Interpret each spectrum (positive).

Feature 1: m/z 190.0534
	58.9955: 253
	59.0497: 5942 C3H7O+ (C4H5NO2S lost)
	61.0402: 222
	84.0446: 618 C4H6NO+ (C3H6O2S lost)
	84.9599: 363
	86.0061: 996 C3H4NS+ (C4H8O3 lost)
	86.9901: 261
	98.0602: 1999 C5H8NO+ (C2H4O2S lost)
	105.0006: 426 C3H5O2S+ (C4H7NO lost)
	110.0600: 229
	112.0217: 1155 C5H6NS+ (C2H6O3 lost)
	114.0374: 418 C5H8NS+ (C2H4O3 lost)
	118.0322: 929 C4H8NOS+ (C3H4O2 lost)
	130.0328: 293
	130.0500: 1282 C5H8NO3+ (C2H4S lost)
	132.0116: 877 C4H6NO2S+ (C3H6O lost)
	144.0480: 9999 C6H10NOS+ (CH2O2 lost)
	158.0273: 939 C6H8NO2S+ (CH4O lost)
	190.0535: 7968 C7H12NO3S+ (precursor)
Annotation: Ion formula C7H12NO3S+; adduct and structure open. tR 0.9 min.

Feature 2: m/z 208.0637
	58.9956: 1158 C2H3S+ (C5H11NO4 lost)
	59.0497: 2968 C3H7O+ (C4H7NO3S lost)
	79.0215: 5058 C2H7OS+ (C5H7NO3 lost)
	84.0446: 2178 C4H6NO+ (C3H8O3S lost)
	84.9599: 2888
	85.0111: 777 C4H5S+ (C3H9NO4 lost)
	86.9903: 1031 C3H3OS+ (C4H11NO3 lost)
	98.0602: 1089 C5H8NO+ (C2H6O3S lost)
	102.0373: 2469 C4H8NS+ (C3H6O4 lost)
	104.0708: 2358 C4H10NO2+ (C3H4O2S lost)
	105.0006: 1318 C3H5O2S+ (C4H9NO2 lost)
	112.0216: 1459 C5H6NS+ (C2H8O4 lost)
	125.9862: 965 CH4NO4S+ (C6H10 lost)
	130.0323: 3276 C5H8NOS+ (C2H6O3 lost)
	143.9976: 841
	144.0480: 6576 C6H10NOS+ (CH2O2 + H2O lost)
	148.0428: 7343 C5H10NO2S+ (C2H4O2 lost)
	158.0276: 1412 C6H8NO2S+ (CH6O2 lost)
	162.0585: 6742 C6H12NO2S+ (CH2O2 lost)
	176.0378: 5205 C6H10NO3S+ (CH4O lost)
	190.0535: 9999 C7H12NO3S+ (H2O lost)
	208.0638: 1240 C7H14NO4S+ (precursor)
Annotation: Ion C7H14NO4S+, likely [M+H]+ of C7H13NO4S; structure open. tR 0.9 min.
Ranked candidates for C7H13NO4S [M+H]+: COC(C)C(=O)NC(CS)C(=O)O (in silico), p=0.08 | CC(CC(=O)O)NC(CS)C(=O)O (in silico), p=0.04 | something else, p=0.88

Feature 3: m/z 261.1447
	80.9482: 635
	84.0446: 1687 C4H6NO+ (C7H15NO4 lost)
	85.0286: 279
	86.0966: 8949 C5H12N+ (C6H9NO5 lost)
	98.9842: 693
	130.0500: 313
	132.1021: 9999 C6H14NO2+ (C5H7NO3 lost)
	136.0619: 1052
	148.0611: 290
	155.9743: 281
	156.9822: 1609
	191.9509: 505
	200.9720: 411
Annotation: Ion C11H21N2O5+, likely [M+H]+ of C11H20N2O5; structure open. tR 0.9 min.
Ranked candidates for C11H20N2O5 [M+H]+: gamma-Glutamylleucine, CC(C)CC(NC(=O)CCC(N)C(=O)O)C(=O)O, p=0.19 | gamma-Glu-Ile, CCC(C)C(NC(=O)CCC(N)C(=O)O)C(=O)O, p=0.11 | Glu-Leu, CC(C)CC(NC(=O)C(N)CCC(=O)O)C(=O)O, p=0.09 | something else, p=0.61

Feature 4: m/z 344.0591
	81.0708: 428 C6H9+
	97.0285: 463 C5H5O2+
	124.0369: 596 C4H7NNaO2+
	152.0321: 4921 C5H7NNaO3+ (C6H8O7 lost)
	170.0427: 7807 C5H9NNaO4+ (C6H6O6 lost)
	197.0068: 611 C6H6NaO6+ (C5H9NO4 lost)
	215.0167: 6611 C6H8NaO7+ (C5H7NO3 lost)
	246.7626: 424
	252.8969: 397
	280.8747: 399
	344.0586: 9999 C11H15NNaO10+ (precursor)
Annotation: Ion C11H15NNaO10+, likely [M+Na]+ of C11H15NO10; structure open. tR 1.0 min.
Ranked candidates for C11H15NO10 [M+Na]+: O=C(O)CCC(NC(=O)CC(O)(CC(=O)O)C(=O)O)C(=O)O, p=0.16 | O=C(O)CCC(NC(=O)C(O)(CC(=O)O)CC(=O)O)C(=O)O, p=0.05 | NC(CCC(=O)OC(CC(=O)O)(CC(=O)O)C(=O)O)C(=O)O, p=0.05 | NC(CCC(=O)O)C(=O)OC(CC(=O)O)(CC(=O)O)C(=O)O, p=0.04 | something else, p=0.70

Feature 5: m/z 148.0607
	74.0064: 386
	84.0446: 9999 C4H6NO+ (CH2O2 + H2O lost)
	85.0286: 252 C4H5O2+ (CH5NO2 lost)
	97.0078: 237
	102.0551: 3423 C4H8NO2+ (CH2O2 lost)
	120.0113: 394
	120.0811: 258
	130.0500: 3471 C5H8NO3+ (H2O lost)
	131.0531: 215
	148.0604: 915 C5H10NO4+ (precursor)
Annotation: [M+H]+, C5H9NO4, NC(CCC(=O)O)C(=O)O, glutamic acid [level 2] A positional isomer or stereoisomer could give the same spectrum. tR 1.0 min.

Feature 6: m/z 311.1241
	91.0541: 240 C7H7+ benzyl/tropylium
	119.0492: 695 C8H7O+ (C6H12N2O5 lost)
	123.0440: 1291 C7H7O2+ (C7H12N2O4 lost)
	130.0504: 214 C5H8NO3+ from *C(=O)CCC(N)C(=O)O
	136.0759: 7846 C8H10NO+ tyrosine immonium
	147.0438: 892 C9H7O2+ (C5H12N2O4 lost)
	165.0549: 8598 C9H9O3+ from *C(Cc1ccc(O)cc1)C(=O)O
	182.0815: 9999 C9H12NO3+ from *NC(Cc1ccc(O)cc1)C(=O)O
Annotation: [M+H]+ of Glutamyltyrosine (C14H18N2O6); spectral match. c1cc(O)ccc1CC(NC(=O)CCC(N)C(=O)O)C(=O)O. tR 0.9 min.

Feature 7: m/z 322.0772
	56.0502: 582 C3H6N+
	84.0446: 9999 C4H6NO+
	85.0286: 1261 C4H5O2+
	102.0551: 2510 C4H8NO2+
	129.0187: 859 C5H5O4+ (C6H11NO6 lost)
	130.0500: 3872 C5H8NO3+ (C6H8O7 lost)
	136.0627: 614
	138.0192: 568 C6H4NO3+ (C5H12O7 lost)
	156.0292: 1191 C6H6NO4+ (C5H10O6 lost)
	166.0504: 1467 C8H8NO3+ (C3H8O7 lost)
	174.0399: 2440 C6H8NO5+ (C5H8O5 lost)
	176.0350: 765 C9H6NO3+ (C2H10O7 lost)
	180.0299: 525 C8H6NO4+ (C3H10O6 lost)
	194.0450: 7289 C9H8NO4+ (C2H8O6 lost)
	212.0556: 9398 C9H10NO5+ (C2H6O5 lost)
	222.0399: 2505 C10H8NO5+ (CH8O5 lost)
	226.0358: 506 C9H8NO6+ (C2H8O4 lost)
	240.0506: 5781 C10H10NO6+ (CH6O4 lost)
	258.0612: 5273 C10H12NO7+ (CH2O2 + H2O lost)
	276.0719: 3078 C10H14NO8+ (CH2O2 lost)
	286.0562: 1614 C11H12NO8+ (2 H2O lost)
	304.0676: 456 C11H14NO9+ (H2O lost)
Annotation: Ion C11H16NO10+, likely [M+H]+ of C11H15NO10; structure open. tR 1.0 min.
Ranked candidates for C11H15NO10 [M+H]+: O=C(O)CCC(NC(=O)CC(O)(CC(=O)O)C(=O)O)C(=O)O, p=0.30 | O=C(O)CCC(NC(=O)C(O)(CC(=O)O)CC(=O)O)C(=O)O, p=0.23 | NC(CCC(=O)O)C(=O)OC(CC(=O)O)(CC(=O)O)C(=O)O, p=0.05 | something else, p=0.42

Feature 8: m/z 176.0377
	58.9955: 1257 C2H3S+ (C4H7NO3 lost)
	72.0447: 621 C3H6NO+ (C3H4O2S lost)
	76.0218: 289
	84.0446: 6991 C4H6NO+ (C2H4O2S lost)
	85.0108: 398
	86.0060: 2871 C3H4NS+ (C3H6O3 lost)
	86.9900: 1247 C3H3OS+ (C3H7NO2 lost)
	102.0372: 1005 C4H8NS+ (C2H2O3 lost)
	104.0165: 475 C3H6NOS+ (C3H4O2 lost)
	105.0006: 1831 C3H5O2S+ (C3H5NO lost)
	112.0216: 3108 C5H6NS+ (CH2O2 + H2O lost)
	114.0373: 366
	130.0322: 9999 C5H8NOS+ (CH2O2 lost)
	131.0162: 757 C5H7O2S+ (CH3NO lost)
	132.0114: 665 C4H6NO2S+ (C2H4O lost)
	148.0427: 3088 C5H10NO2S+ (CO lost)
	158.0272: 910 C6H8NO2S+ (H2O lost)
	176.0377: 9340 C6H10NO3S+ (precursor)
Annotation: Ion formula C6H10NO3S+; adduct and structure open. tR 0.9 min.

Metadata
Sample origin: Mus musculus
MS platform: Q Exactive
Preparation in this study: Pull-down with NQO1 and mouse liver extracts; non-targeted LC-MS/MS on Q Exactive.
This injection: material: liver extract
Dataset: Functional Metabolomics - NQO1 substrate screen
